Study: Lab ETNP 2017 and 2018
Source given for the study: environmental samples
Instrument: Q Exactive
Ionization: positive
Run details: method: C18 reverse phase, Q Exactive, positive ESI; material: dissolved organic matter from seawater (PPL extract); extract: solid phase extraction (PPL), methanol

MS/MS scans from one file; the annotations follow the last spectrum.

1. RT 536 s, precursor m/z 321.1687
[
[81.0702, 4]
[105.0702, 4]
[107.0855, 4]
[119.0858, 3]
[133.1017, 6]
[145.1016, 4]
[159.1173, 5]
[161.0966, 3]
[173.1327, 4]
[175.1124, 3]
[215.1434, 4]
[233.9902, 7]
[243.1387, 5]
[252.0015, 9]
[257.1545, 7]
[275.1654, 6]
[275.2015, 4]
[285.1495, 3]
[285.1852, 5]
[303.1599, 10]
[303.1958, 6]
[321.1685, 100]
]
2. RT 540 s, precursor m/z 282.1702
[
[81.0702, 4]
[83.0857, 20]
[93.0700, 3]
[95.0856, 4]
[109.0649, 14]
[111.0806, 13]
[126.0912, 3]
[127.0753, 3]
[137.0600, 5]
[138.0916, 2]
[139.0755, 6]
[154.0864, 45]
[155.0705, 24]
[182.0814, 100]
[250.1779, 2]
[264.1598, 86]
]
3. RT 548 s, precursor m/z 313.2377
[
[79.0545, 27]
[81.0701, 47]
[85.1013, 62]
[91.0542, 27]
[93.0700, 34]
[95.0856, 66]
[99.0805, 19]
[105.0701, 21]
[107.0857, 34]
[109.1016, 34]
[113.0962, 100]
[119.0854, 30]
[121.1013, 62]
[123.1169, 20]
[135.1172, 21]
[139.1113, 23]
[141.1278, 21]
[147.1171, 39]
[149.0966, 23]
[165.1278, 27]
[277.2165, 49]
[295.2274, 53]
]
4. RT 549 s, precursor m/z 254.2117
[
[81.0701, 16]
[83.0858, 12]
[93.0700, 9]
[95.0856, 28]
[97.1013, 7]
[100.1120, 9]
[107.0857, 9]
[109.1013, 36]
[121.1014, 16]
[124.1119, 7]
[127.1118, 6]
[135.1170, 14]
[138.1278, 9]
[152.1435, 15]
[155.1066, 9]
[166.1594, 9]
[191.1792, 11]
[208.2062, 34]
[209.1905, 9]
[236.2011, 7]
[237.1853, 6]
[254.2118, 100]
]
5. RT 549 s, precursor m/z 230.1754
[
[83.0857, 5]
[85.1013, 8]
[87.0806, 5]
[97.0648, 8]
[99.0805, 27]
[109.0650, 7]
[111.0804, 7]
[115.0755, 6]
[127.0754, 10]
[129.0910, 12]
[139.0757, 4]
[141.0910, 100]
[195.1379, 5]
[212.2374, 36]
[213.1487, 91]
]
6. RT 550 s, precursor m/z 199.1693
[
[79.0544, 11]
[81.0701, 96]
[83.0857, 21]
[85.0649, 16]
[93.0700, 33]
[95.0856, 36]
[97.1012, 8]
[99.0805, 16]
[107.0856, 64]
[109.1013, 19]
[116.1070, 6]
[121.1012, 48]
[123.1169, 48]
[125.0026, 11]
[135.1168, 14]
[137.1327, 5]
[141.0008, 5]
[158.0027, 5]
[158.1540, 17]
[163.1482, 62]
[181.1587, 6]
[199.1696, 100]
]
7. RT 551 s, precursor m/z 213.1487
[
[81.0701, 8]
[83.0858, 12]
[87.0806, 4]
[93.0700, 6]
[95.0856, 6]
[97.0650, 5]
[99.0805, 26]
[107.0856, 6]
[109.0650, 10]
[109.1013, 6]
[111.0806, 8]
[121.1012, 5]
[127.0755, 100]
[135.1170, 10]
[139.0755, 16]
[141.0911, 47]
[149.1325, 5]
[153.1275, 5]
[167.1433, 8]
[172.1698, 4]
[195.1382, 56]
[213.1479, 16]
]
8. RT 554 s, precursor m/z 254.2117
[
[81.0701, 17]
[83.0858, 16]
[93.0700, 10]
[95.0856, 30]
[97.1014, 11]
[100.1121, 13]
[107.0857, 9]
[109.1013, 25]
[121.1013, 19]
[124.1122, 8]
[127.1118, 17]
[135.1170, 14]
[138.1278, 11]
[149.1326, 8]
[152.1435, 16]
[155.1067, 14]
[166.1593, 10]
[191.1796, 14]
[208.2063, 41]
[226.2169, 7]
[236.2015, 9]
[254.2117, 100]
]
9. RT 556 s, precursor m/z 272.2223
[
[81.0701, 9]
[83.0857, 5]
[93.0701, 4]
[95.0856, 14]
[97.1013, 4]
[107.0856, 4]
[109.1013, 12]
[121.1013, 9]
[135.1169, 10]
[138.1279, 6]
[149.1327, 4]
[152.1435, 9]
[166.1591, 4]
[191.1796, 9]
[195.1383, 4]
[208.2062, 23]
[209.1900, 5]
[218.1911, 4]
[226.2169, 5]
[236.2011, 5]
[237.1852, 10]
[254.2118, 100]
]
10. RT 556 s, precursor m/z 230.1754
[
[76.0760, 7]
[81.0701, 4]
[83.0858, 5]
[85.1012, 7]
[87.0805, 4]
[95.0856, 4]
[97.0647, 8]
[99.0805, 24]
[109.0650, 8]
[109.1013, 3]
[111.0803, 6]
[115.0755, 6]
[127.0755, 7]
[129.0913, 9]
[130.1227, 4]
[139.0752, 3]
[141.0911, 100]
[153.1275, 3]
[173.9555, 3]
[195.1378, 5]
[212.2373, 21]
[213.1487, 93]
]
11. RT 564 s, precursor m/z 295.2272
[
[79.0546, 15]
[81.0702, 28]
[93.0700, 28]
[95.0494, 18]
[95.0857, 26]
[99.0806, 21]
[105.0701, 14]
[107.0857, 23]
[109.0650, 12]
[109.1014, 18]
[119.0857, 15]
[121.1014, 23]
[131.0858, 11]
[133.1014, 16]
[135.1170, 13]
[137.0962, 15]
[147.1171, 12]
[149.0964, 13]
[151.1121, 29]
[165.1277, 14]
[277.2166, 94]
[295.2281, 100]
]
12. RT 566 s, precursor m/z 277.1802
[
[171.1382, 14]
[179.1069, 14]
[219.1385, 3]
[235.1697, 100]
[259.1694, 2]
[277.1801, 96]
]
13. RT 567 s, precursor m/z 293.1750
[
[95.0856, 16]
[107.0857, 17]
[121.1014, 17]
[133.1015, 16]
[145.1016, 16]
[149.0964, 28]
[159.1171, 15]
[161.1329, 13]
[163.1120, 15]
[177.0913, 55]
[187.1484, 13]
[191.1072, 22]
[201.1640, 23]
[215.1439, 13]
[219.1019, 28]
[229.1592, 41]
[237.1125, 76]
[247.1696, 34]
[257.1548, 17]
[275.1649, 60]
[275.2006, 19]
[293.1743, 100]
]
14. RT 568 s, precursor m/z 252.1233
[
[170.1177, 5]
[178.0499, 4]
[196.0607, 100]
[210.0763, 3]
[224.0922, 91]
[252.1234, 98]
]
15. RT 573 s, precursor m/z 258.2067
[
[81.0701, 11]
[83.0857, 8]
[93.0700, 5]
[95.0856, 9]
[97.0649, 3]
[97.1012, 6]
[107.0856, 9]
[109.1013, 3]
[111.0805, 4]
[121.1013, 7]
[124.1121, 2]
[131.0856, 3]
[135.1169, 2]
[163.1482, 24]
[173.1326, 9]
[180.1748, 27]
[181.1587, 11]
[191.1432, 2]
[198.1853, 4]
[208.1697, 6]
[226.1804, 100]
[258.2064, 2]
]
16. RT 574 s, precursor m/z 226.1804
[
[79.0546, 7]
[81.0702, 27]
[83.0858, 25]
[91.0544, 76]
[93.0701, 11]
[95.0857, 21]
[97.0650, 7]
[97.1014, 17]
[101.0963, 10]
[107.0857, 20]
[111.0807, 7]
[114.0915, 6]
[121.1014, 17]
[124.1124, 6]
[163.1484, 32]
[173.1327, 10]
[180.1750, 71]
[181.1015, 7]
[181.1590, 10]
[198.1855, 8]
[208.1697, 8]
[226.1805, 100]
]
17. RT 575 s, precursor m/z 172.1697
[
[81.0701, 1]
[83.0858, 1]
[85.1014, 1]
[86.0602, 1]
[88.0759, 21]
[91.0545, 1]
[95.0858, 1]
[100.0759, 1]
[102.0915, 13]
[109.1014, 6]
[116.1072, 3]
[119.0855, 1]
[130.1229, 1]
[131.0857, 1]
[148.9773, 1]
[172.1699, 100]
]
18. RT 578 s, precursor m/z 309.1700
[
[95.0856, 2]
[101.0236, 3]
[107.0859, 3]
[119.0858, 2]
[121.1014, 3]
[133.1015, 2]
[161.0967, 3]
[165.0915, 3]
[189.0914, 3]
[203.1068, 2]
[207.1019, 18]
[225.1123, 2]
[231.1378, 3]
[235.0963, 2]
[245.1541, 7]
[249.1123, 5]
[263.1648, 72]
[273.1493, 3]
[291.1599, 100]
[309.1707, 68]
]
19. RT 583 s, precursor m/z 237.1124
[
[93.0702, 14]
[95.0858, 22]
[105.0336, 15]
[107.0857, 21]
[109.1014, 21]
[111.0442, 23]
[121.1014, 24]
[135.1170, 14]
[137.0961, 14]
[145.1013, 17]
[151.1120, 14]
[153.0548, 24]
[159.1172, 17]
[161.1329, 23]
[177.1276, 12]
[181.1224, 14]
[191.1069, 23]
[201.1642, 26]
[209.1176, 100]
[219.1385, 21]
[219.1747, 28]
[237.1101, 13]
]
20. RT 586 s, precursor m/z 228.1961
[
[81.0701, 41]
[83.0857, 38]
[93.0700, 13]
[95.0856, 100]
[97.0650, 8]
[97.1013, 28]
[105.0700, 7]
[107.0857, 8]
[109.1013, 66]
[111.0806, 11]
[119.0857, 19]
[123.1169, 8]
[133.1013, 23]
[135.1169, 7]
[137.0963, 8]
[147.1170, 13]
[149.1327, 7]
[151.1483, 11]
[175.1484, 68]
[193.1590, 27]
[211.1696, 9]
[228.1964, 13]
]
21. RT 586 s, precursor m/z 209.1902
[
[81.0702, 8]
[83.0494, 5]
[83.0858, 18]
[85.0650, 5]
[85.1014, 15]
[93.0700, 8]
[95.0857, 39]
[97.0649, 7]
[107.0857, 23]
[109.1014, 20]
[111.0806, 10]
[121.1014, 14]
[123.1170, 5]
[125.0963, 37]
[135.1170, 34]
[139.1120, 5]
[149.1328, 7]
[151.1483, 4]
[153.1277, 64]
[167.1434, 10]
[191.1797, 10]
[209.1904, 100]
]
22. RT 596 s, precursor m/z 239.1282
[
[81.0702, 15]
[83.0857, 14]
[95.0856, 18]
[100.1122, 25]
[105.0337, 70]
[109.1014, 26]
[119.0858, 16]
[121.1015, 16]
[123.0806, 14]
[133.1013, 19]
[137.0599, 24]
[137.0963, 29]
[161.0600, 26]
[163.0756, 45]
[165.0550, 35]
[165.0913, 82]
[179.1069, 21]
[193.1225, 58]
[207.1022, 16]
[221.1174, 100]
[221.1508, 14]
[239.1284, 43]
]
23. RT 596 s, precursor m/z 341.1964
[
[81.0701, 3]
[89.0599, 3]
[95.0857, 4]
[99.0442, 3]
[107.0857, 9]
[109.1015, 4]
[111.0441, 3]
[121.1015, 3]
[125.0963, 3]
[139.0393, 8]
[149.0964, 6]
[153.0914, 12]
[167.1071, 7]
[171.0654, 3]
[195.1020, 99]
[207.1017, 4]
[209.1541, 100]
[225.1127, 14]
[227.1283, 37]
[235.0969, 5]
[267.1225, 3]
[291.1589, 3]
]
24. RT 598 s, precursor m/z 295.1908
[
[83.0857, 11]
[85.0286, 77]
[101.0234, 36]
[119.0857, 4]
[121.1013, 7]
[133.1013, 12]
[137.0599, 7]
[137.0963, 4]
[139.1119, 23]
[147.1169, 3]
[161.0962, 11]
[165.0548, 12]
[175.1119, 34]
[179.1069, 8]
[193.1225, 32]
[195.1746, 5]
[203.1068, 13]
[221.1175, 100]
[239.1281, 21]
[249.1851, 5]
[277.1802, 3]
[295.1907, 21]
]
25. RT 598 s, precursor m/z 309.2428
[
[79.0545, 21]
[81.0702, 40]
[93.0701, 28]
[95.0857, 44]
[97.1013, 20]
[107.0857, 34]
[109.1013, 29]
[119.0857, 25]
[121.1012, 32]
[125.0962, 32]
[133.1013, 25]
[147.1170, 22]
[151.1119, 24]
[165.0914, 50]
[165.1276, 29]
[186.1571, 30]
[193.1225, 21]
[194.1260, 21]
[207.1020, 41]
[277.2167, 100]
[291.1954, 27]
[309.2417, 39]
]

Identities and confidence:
1 (321.1687): Ion formula C18H25O5+; adduct and structure open. (p = 1.00).
Peak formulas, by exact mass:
321.1685 precursor
303.1599 C18H23O4+ (loss of H2O)
285.1495 C18H21O3+ (loss of 2 H2O)
275.1654 C17H23O3+ (loss of CH2O2)
257.1545 C17H21O2+ (loss of CH2O2 + H2O)
243.1387 C16H19O2+ (loss of C2H6O3)
215.1434 C15H19O+
175.1124 C12H15O+
173.1327 C13H17+
161.0966 C11H13O+
159.1173 C12H15+
145.1016 C11H13+
133.1017 C10H13+
119.0858 C9H11+
107.0855 C8H11+
105.0702 C8H9+
81.0702 C6H9+
2 (282.1702): Ion C15H24NO4+, likely [M+H]+ of C15H23NO4; structure open. (p = 0.93).
Peak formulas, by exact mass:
264.1598 C15H22NO3+ (loss of H2O)
182.0814 C9H12NO3+
155.0705 C8H11O3+
154.0864 C8H12NO2+
139.0755 C8H11O2+
137.0600 C8H9O2+
111.0806 C7H11O+
109.0649 C7H9O+
95.0856 C7H11+
83.0857 C6H11+
81.0702 C6H9+
3 (313.2377): Ion formula C18H33O4+; adduct and structure open. (p = 0.99).
Candidates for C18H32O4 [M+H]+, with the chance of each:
10,12-dioxooctadecanoic acid, CCCCCCC(=O)CC(=O)CCCCCCCCC(=O)O 0.13
none of these 0.87
Peak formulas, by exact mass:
295.2274 C18H31O3+ (loss of H2O)
277.2165 C18H29O2+ (loss of 2 H2O)
165.1278 C11H17O+
149.0966 C10H13O+
147.1171 C11H15+
141.1278 C9H17O+
139.1113 C9H15O+
135.1172 C10H15+
123.1169 C9H15+
121.1013 C9H13+
119.0854 C9H11+
113.0962 C7H13O+
109.1016 C8H13+
107.0857 C8H11+
105.0701 C8H9+
99.0805 C6H11O+
95.0856 C7H11+
93.0700 C7H9+
91.0542 C7H7+
85.1013 C6H13+
81.0701 C6H9+
79.0545 C6H7+
4 (254.2117): Ion formula C15H28NO2+; adduct and structure open.
Peak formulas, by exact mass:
254.2118 precursor
237.1853 C15H25O2+ (loss of NH3)
236.2011 C15H26NO+ (loss of H2O)
209.1905 C14H25O+ (loss of CH3NO)
208.2062 C14H26N+ (loss of CH2O2)
191.1792 C14H23+ (loss of CH5NO2)
166.1594 C11H20N+ (loss of C4H8O2)
155.1066 C9H15O2+ (loss of C6H13N)
152.1435 C10H18N+
138.1278 C9H16N+
135.1170 C10H15+
127.1118 C8H15O+
124.1119 C8H14N+
121.1014 C9H13+
109.1013 C8H13+
107.0857 C8H11+
100.1120 C6H14N+
97.1013 C7H13+
95.0856 C7H11+
93.0700 C7H9+
83.0858 C6H11+
81.0701 C6H9+
5 (230.1754): Ion C12H24NO3+, likely [M+NH4]+ of C12H20O3; structure open.
Peak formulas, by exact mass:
213.1487 C12H21O3+ (loss of NH3)
195.1379 C12H19O2+ (loss of H2O + NH3)
141.0910 C8H13O2+ (loss of C4H11NO)
129.0910 C7H13O2+
127.0754 C7H11O2+
115.0755 C6H11O2+
111.0804 C7H11O+
109.0650 C7H9O+
99.0805 C6H11O+
97.0648 C6H9O+
87.0806 C5H11O+
85.1013 C6H13+
83.0857 C6H11+
6 (199.1693): Ion formula C12H23O2+; adduct and structure open.
Peak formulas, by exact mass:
199.1696 precursor
181.1587 C12H21O+ (loss of H2O)
163.1482 C12H19+ (loss of 2 H2O)
137.1327 C10H17+ (loss of C2H6O2)
135.1168 C10H15+ (loss of C2H8O2)
123.1169 C9H15+ (loss of C3H8O2)
121.1012 C9H13+ (loss of C3H10O2)
109.1013 C8H13+ (loss of C4H10O2)
107.0856 C8H11+ (loss of C4H12O2)
99.0805 C6H11O+
97.1012 C7H13+
95.0856 C7H11+
93.0700 C7H9+
85.0649 C5H9O+
83.0857 C6H11+
81.0701 C6H9+
79.0544 C6H7+
7 (213.1487): Ion formula C12H21O3+; adduct and structure open.
Peak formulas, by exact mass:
213.1479 precursor
195.1382 C12H19O2+ (loss of H2O)
167.1433 C11H19O+ (loss of CH2O2)
153.1275 C10H17O+ (loss of C2H4O2)
149.1325 C11H17+ (loss of CH2O2 + H2O)
141.0911 C8H13O2+ (loss of C4H8O)
139.0755 C8H11O2+ (loss of C4H10O)
135.1170 C10H15+ (loss of C2H6O3)
127.0755 C7H11O2+ (loss of C5H10O)
121.1012 C9H13+ (loss of C3H8O3)
111.0806 C7H11O+
109.1013 C8H13+
109.0650 C7H9O+
107.0856 C8H11+
99.0805 C6H11O+
97.0650 C6H9O+
95.0856 C7H11+
93.0700 C7H9+
83.0858 C6H11+
81.0701 C6H9+
8 (254.2117): Ion formula C15H28NO2+; adduct and structure open. (p = 0.99).
Peak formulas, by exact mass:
254.2117 precursor
236.2015 C15H26NO+ (loss of H2O)
226.2169 C14H28NO+ (loss of CO)
208.2063 C14H26N+ (loss of CH2O2)
191.1796 C14H23+ (loss of CH5NO2)
166.1593 C11H20N+ (loss of C4H8O2)
155.1067 C9H15O2+ (loss of C6H13N)
152.1435 C10H18N+
149.1326 C11H17+
138.1278 C9H16N+
135.1170 C10H15+
127.1118 C8H15O+
124.1122 C8H14N+
121.1013 C9H13+
109.1013 C8H13+
107.0857 C8H11+
100.1121 C6H14N+
97.1014 C7H13+
95.0856 C7H11+
93.0700 C7H9+
83.0858 C6H11+
81.0701 C6H9+
9 (272.2223): Ion C15H30NO3+, likely [M+H]+ of C15H29NO3; structure open.
Candidates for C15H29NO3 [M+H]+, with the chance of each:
15-amino-15-oxopentadecanoic acid, NC(=O)CCCCCCCCCCCCCC(=O)O (in silico) 0.16
none of these 0.84
Peak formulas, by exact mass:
254.2118 C15H28NO2+ (loss of H2O)
237.1852 C15H25O2+ (loss of H2O + NH3)
236.2011 C15H26NO+ (loss of 2 H2O)
226.2169 C14H28NO+ (loss of CH2O2)
218.1911 C15H24N+ (loss of 3 H2O)
209.1900 C14H25O+ (loss of CH5NO2)
208.2062 C14H26N+ (loss of CH2O2 + H2O)
191.1796 C14H23+ (loss of CH7NO3)
166.1591 C11H20N+
152.1435 C10H18N+
138.1279 C9H16N+
135.1169 C10H15+
121.1013 C9H13+
109.1013 C8H13+
107.0856 C8H11+
97.1013 C7H13+
95.0856 C7H11+
83.0857 C6H11+
81.0701 C6H9+
10 (230.1754): Ion C12H24NO3+, likely [M+NH4]+ of C12H20O3; structure open.
Peak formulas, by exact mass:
213.1487 C12H21O3+ (loss of NH3)
195.1378 C12H19O2+ (loss of H2O + NH3)
141.0911 C8H13O2+ (loss of C4H11NO)
129.0913 C7H13O2+
127.0755 C7H11O2+
115.0755 C6H11O2+
111.0803 C7H11O+
109.0650 C7H9O+
99.0805 C6H11O+
97.0647 C6H9O+
85.1012 C6H13+
83.0858 C6H11+
81.0701 C6H9+
11 (295.2272): Ion formula C18H31O3+; adduct and structure open. (p = 1.00).
Peak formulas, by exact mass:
295.2281 precursor
277.2166 C18H29O2+ (loss of H2O)
165.1277 C11H17O+
151.1121 C10H15O+
149.0964 C10H13O+
147.1171 C11H15+
137.0962 C9H13O+
135.1170 C10H15+
133.1014 C10H13+
131.0858 C10H11+
121.1014 C9H13+
119.0857 C9H11+
109.1014 C8H13+
109.0650 C7H9O+
107.0857 C8H11+
105.0701 C8H9+
99.0806 C6H11O+
95.0857 C7H11+
95.0494 C6H7O+
93.0700 C7H9+
81.0702 C6H9+
79.0546 C6H7+
12 (277.1802): Ion formula C17H25O3+; adduct and structure open. (p = 0.99).
Peak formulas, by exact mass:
277.1801 precursor
235.1697 C15H23O2+ (loss of C2H2O)
179.1069 C11H15O2+ (loss of C6H10O)
171.1382 C10H19O2+
13 (293.1750): Ion formula C17H25O4+; adduct and structure open.
Peak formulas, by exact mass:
293.1743 precursor
275.1649 C17H23O3+ (loss of H2O)
257.1548 C17H21O2+ (loss of 2 H2O)
247.1696 C16H23O2+ (loss of CH2O2)
237.1125 C13H17O4+ (loss of C4H8)
229.1592 C16H21O+ (loss of CH2O2 + H2O)
219.1019 C13H15O3+ (loss of C4H10O)
215.1439 C15H19O+ (loss of C2H6O3)
201.1640 C15H21+ (loss of C2H4O4)
191.1072 C12H15O2+
187.1484 C14H19+
177.0913 C11H13O2+
163.1120 C11H15O+
161.1329 C12H17+
159.1171 C12H15+
149.0964 C10H13O+
145.1016 C11H13+
133.1015 C10H13+
121.1014 C9H13+
107.0857 C8H11+
95.0856 C7H11+
14 (252.1233): Ion formula C13H18NO4+; adduct and structure open. Likely class: Pyridines and derivatives. (p = 1.00).
Peak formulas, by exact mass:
252.1234 precursor
224.0922 C11H14NO4+ (loss of C2H4)
196.0607 C9H10NO4+ (loss of C4H8)
178.0499 C9H8NO3+ (loss of C4H10O)
170.1177 C9H16NO2+ (loss of C4H2O2)
15 (258.2067): Ion formula C14H28NO3+; adduct and structure open.
Peak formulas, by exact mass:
258.2064 precursor
226.1804 C13H24NO2+ (loss of CH4O)
208.1697 C13H22NO+ (loss of CH6O2)
198.1853 C12H24NO+ (loss of C2H4O2)
181.1587 C12H21O+ (loss of C2H7NO2)
180.1748 C12H22N+ (loss of C2H6O3)
173.1326 C13H17+ (loss of CH11NO3)
163.1482 C12H19+ (loss of C2H9NO3)
121.1013 C9H13+
107.0856 C8H11+
97.1012 C7H13+
95.0856 C7H11+
93.0700 C7H9+
83.0857 C6H11+
81.0701 C6H9+
16 (226.1804): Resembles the [M+H-H2O]+ spectrum of Brassylic acid (O=C(O)CCCCCCCCCCCC(=O)O, m/z 227.1642); the precursor differs by +HN -O. (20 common, 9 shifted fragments) That gives C13H24NO2+. The scaffold is a hypothesis. Possibly an in-source product of 15.
Peak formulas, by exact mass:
226.1805 precursor
208.1697 C13H22NO+ (loss of H2O)
181.1590 C12H21O+ (loss of CH3NO)
180.1750 C12H22N+ (loss of CH2O2)
173.1327 C13H17+ (loss of 2 H2O + NH3)
163.1484 C12H19+ (loss of CH5NO2)
124.1124 C8H14N+
121.1014 C9H13+
114.0915 C6H12NO+
111.0807 C7H11O+
107.0857 C8H11+
97.1014 C7H13+
97.0650 C6H9O+
95.0857 C7H11+
93.0701 C7H9+
91.0544 C7H7+
83.0858 C6H11+
81.0702 C6H9+
79.0546 C6H7+
17 (172.1697): Ion C10H22NO+, likely [M+H]+ of C10H21NO; structure open.
Candidates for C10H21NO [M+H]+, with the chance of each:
Decanamide, CCCCCCCCCC(N)=O 0.20
none of these 0.80
Peak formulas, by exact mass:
172.1699 precursor
116.1072 C6H14NO+ (loss of C4H8)
109.1014 C8H13+ (loss of C2H9NO)
102.0915 C5H12NO+ (loss of C5H10)
100.0759 C5H10NO+ (loss of C5H12)
95.0858 C7H11+ (loss of C3H11NO)
88.0759 C4H10NO+ (loss of C6H12)
85.1014 C6H13+ (loss of C4H9NO)
83.0858 C6H11+ (loss of C4H11NO)
81.0701 C6H9+ (loss of C4H13NO)
18 (309.1700): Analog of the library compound (CC(C(=O)O)=C1CCC2(C)CCC(O)C(C)C2C1=O); mass difference +42.0106, +C2H2O. (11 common, 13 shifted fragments) Ion C17H25O5+, neutral C17H24O5. Treat the relationship as a lead only.
Peak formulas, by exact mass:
309.1707 precursor
291.1599 C17H23O4+ (loss of H2O)
273.1493 C17H21O3+ (loss of 2 H2O)
263.1648 C16H23O3+ (loss of CH2O2)
245.1541 C16H21O2+ (loss of CH2O2 + H2O)
231.1378 C15H19O2+ (loss of C2H6O3)
203.1068 C13H15O2+
189.0914 C12H13O2+
165.0915 C10H13O2+
161.0967 C11H13O+
133.1015 C10H13+
121.1014 C9H13+
119.0858 C9H11+
107.0859 C8H11+
95.0856 C7H11+
19 (237.1124): Ion formula C13H17O4+; adduct and structure open. (p = 0.99).
Candidates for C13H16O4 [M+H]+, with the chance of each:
CC1(C)CC(=O)C2=C(C1)OC1OC(=O)CC21C 0.11
CC1(C)CC(=O)C2=C(C1)OC1(CCC(=O)O1)C2 0.06
none of these 0.83
Peak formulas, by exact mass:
237.1101 precursor
209.1176 C12H17O3+ (loss of CO)
191.1069 C12H15O2+ (loss of CH2O2)
181.1224 C11H17O2+ (loss of C2O2)
159.1172 C12H15+ (loss of CH2O4)
153.0548 C8H9O3+ (loss of C5H8O)
151.1120 C10H15O+ (loss of C3H2O3)
145.1013 C11H13+ (loss of C2H4O4)
137.0961 C9H13O+
135.1170 C10H15+
121.1014 C9H13+
111.0442 C6H7O2+
109.1014 C8H13+
107.0857 C8H11+
105.0336 C7H5O+
95.0858 C7H11+
93.0702 C7H9+
20 (228.1961): Ion formula C13H26NO2+; adduct and structure open. Likely class: Fatty Acyls. (p = 1.00).
Peak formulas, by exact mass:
228.1964 precursor
211.1696 C13H23O2+ (loss of NH3)
193.1590 C13H21O+ (loss of H2O + NH3)
175.1484 C13H19+ (loss of 2 H2O + NH3)
151.1483 C11H19+ (loss of C2H7NO2)
149.1327 C11H17+ (loss of C2H9NO2)
147.1170 C11H15+ (loss of C2H11NO2)
135.1169 C10H15+ (loss of C3H11NO2)
133.1013 C10H13+ (loss of C3H13NO2)
123.1169 C9H15+
119.0857 C9H11+
111.0806 C7H11O+
109.1013 C8H13+
107.0857 C8H11+
105.0700 C8H9+
97.1013 C7H13+
97.0650 C6H9O+
95.0856 C7H11+
93.0700 C7H9+
83.0857 C6H11+
81.0701 C6H9+
21 (209.1902): Ion formula C14H25O+; adduct and structure open. (p = 1.00).
Candidates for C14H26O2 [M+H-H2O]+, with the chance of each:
2,4,7,9-Tetramethyl-5-decyne-4,7-diol, CC(C)CC(C)(O)C#CC(C)(O)CC(C)C 0.30
none of these 0.70
Peak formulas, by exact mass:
209.1904 precursor
191.1797 C14H23+ (loss of H2O)
167.1434 C11H19O+ (loss of C3H6)
153.1277 C10H17O+ (loss of C4H8)
151.1483 C11H19+ (loss of C3H6O)
149.1328 C11H17+ (loss of C3H8O)
139.1120 C9H15O+ (loss of C5H10)
135.1170 C10H15+ (loss of C4H10O)
125.0963 C8H13O+ (loss of C6H12)
123.1170 C9H15+ (loss of C5H10O)
121.1014 C9H13+ (loss of C5H12O)
111.0806 C7H11O+ (loss of C7H14)
109.1014 C8H13+
107.0857 C8H11+
97.0649 C6H9O+
95.0857 C7H11+
93.0700 C7H9+
85.1014 C6H13+
85.0650 C5H9O+
83.0858 C6H11+
83.0494 C5H7O+
81.0702 C6H9+
22 (239.1282): Ion formula C13H19O4+; adduct and structure open. This ion alone may not settle the call.
Peak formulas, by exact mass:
239.1284 precursor
221.1174 C13H17O3+ (loss of H2O)
207.1022 C12H15O3+ (loss of CH4O)
193.1225 C12H17O2+ (loss of CH2O2)
179.1069 C11H15O2+ (loss of C2H4O2)
165.0913 C10H13O2+ (loss of C3H6O2)
165.0550 C9H9O3+ (loss of C4H10O)
163.0756 C10H11O2+ (loss of C3H8O2)
161.0600 C10H9O2+ (loss of C3H10O2)
137.0963 C9H13O+
137.0599 C8H9O2+
133.1013 C10H13+
123.0806 C8H11O+
121.1015 C9H13+
119.0858 C9H11+
109.1014 C8H13+
105.0337 C7H5O+
95.0856 C7H11+
83.0857 C6H11+
81.0702 C6H9+
23 (341.1964): Ion C18H29O6+, likely [M+H]+ of C18H28O6; structure open. (p = 0.91).
Peak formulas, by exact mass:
227.1283 C12H19O4+
225.1127 C12H17O4+
209.1541 C13H21O2+
207.1017 C12H15O3+
195.1020 C11H15O3+
167.1071 C10H15O2+
153.0914 C9H13O2+
149.0964 C10H13O+
139.0393 C7H7O3+
107.0857 C8H11+
24 (295.1908): Ion C17H27O4+, likely [M+H]+ of C17H26O4; structure open.
Peak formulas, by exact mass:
295.1907 precursor
249.1851 C16H25O2+ (loss of CH2O2)
239.1281 C13H19O4+ (loss of C4H8)
221.1175 C13H17O3+ (loss of C4H10O)
195.1746 C13H23O+
193.1225 C12H17O2+
179.1069 C11H15O2+
175.1119 C12H15O+
165.0548 C9H9O3+
161.0962 C11H13O+
139.1119 C9H15O+
137.0599 C8H9O2+
133.1013 C10H13+
121.1013 C9H13+
119.0857 C9H11+
101.0234 C4H5O3+
85.0286 C4H5O2+
83.0857 C6H11+
25 (309.2428): Ion formula C19H33O3+; adduct and structure open.
Peak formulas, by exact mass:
309.2417 precursor
277.2167 C18H29O2+ (loss of CH4O)
193.1225 C12H17O2+
165.1276 C11H17O+
165.0914 C10H13O2+
151.1119 C10H15O+
147.1170 C11H15+
133.1013 C10H13+
125.0962 C8H13O+
121.1012 C9H13+
119.0857 C9H11+
109.1013 C8H13+
107.0857 C8H11+
97.1013 C7H13+
95.0857 C7H11+
93.0701 C7H9+
81.0702 C6H9+
79.0545 C6H7+
